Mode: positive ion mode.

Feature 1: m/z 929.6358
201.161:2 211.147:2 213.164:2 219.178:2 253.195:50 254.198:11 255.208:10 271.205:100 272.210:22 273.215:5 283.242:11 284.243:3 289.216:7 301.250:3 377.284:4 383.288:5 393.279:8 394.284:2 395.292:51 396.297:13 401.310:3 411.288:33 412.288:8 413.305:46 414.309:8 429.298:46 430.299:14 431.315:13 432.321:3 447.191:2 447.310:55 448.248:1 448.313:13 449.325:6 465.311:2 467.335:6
The ion is C54H89O12+. Likely class: Steroids and steroid derivatives. This ion alone may not settle the call. Confidence 0.92. RT = 4.9 min.
Peak formulas, by exact mass: 253.195 C19H25+; 255.208 C19H27+; 271.205 C19H27O+; 283.242 C21H31+; 289.216 C19H29O2+; 393.279 C27H37O2+; 395.292 C27H39O2+; 411.288 C27H39O3+; 413.305 C27H41O3+; 429.298 C27H41O4+; 431.315 C27H43O4+; 447.310 C27H43O5+; 449.325 C27H45O5+; 467.335 C27H47O6+

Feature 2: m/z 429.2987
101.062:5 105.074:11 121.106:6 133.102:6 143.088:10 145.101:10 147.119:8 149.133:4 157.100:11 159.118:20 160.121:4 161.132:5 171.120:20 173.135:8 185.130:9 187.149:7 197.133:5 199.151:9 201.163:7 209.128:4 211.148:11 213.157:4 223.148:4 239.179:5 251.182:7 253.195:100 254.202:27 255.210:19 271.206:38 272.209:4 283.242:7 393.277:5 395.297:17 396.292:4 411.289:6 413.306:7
The ion is C27H41O4+. Confidence 1.00. RT = 4.9 min.
Peak formulas, by exact mass: 133.102 C10H13+; 145.101 C11H13+; 149.133 C11H17+; 157.100 C12H13+; 161.132 C12H17+; 187.149 C14H19+; 197.133 C15H17+; 201.163 C15H21+; 211.148 C16H19+; 223.148 C17H19+; 239.179 C18H23+; 253.195 C19H25+; 255.210 C19H27+; 271.206 C19H27O+; 283.242 C21H31+; 393.277 C27H37O2+ (loss of 2 H2O); 411.289 C27H39O3+ (loss of H2O)

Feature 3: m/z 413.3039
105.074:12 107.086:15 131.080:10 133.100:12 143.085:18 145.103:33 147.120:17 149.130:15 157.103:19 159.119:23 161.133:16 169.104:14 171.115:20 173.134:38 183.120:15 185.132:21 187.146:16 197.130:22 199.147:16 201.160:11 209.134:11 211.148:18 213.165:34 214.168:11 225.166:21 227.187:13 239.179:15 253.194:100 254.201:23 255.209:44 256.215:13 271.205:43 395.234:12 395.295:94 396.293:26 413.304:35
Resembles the [M+H-2H2O]+ spectrum of trihydroxycholestanoic acid (CC(CCCC(C)C1CCC2C3C(O)CC4CC(O)CCC4(C)C3CC(O)C12C)C(=O)O, m/z 415.3207); the precursor differs by -H2. That gives C27H41O3+. The link is tentative. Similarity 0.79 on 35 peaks. RT = 5.0 min.
Peak formulas, by exact mass: 107.086 C8H11+; 133.100 C10H13+; 143.085 C11H11+; 145.103 C11H13+; 161.133 C12H17+; 171.115 C13H15+; 185.132 C14H17+; 187.146 C14H19+; 197.130 C15H17+; 199.147 C15H19+; 211.148 C16H19+; 213.165 C16H21+; 239.179 C18H23+; 253.194 C19H25+; 255.209 C19H27+; 395.295 C27H39O2+ (loss of H2O); 413.304 C27H41O3+ (precursor)

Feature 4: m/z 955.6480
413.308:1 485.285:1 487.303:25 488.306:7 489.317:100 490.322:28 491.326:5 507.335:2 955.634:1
The ion is C54H92NaO12+. Likely class: Steroids and steroid derivatives. Confidence 1.00. RT = 5.1 min

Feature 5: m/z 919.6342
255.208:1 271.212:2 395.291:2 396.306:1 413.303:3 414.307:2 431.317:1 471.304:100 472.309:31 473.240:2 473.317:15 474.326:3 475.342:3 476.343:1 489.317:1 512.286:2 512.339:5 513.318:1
The ion is C54H88NaO10+. Likely class: Steroids and steroid derivatives. Confidence 0.94. RT = 5.1 min.
Structure candidates for C27H44O5 [2M+Na]+, most likely first: CC(=CCCC(C)C1CCC2C3C(O)CC4CC(O)CCC4(C)C3CC(O)C12C)C(=O)O: 22%; none of these: 78%

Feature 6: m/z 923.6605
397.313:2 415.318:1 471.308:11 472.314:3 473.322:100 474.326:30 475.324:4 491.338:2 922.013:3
The ion is C54H92NaO10+. Likely class: Steroids and steroid derivatives. Confidence 1.00. RT = 5.5 min

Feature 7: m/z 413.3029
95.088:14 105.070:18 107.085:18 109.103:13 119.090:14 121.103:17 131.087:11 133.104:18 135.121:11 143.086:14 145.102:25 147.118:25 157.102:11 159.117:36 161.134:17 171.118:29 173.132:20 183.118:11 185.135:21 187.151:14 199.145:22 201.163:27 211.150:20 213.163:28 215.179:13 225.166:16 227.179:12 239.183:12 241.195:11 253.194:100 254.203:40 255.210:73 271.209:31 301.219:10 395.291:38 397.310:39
The ion is C27H41O3+. Likely class: Steroids and steroid derivatives. Confidence 1.00. RT = 5.7 min.
Peak formulas, by exact mass: 105.070 C8H9+; 107.085 C8H11+; 109.103 C8H13+; 131.087 C10H11+; 143.086 C11H11+; 145.102 C11H13+; 147.118 C11H15+; 157.102 C12H13+; 159.117 C12H15+; 161.134 C12H17+; 171.118 C13H15+; 173.132 C13H17+; 183.118 C14H15+; 201.163 C15H21+; 211.150 C16H19+; 213.163 C16H21+; 215.179 C16H23+; 227.179 C17H23+; 241.195 C18H25+; 253.194 C19H25+; 255.210 C19H27+; 395.291 C27H39O2+ (loss of H2O)

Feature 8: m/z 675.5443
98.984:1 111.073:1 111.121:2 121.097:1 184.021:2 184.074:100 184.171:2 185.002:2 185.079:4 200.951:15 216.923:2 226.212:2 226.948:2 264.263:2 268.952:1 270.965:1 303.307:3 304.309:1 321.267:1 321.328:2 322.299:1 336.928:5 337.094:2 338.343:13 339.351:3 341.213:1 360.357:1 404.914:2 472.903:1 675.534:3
sphingomyelin; SM 32:1;O2; C37H75N2O6P; [M+H]+. RT = 8.3 min.
Peak formulas, by exact mass: 338.343 C22H44NO+

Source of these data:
Source given for the study: animalia
MS platform: maXis
Preparation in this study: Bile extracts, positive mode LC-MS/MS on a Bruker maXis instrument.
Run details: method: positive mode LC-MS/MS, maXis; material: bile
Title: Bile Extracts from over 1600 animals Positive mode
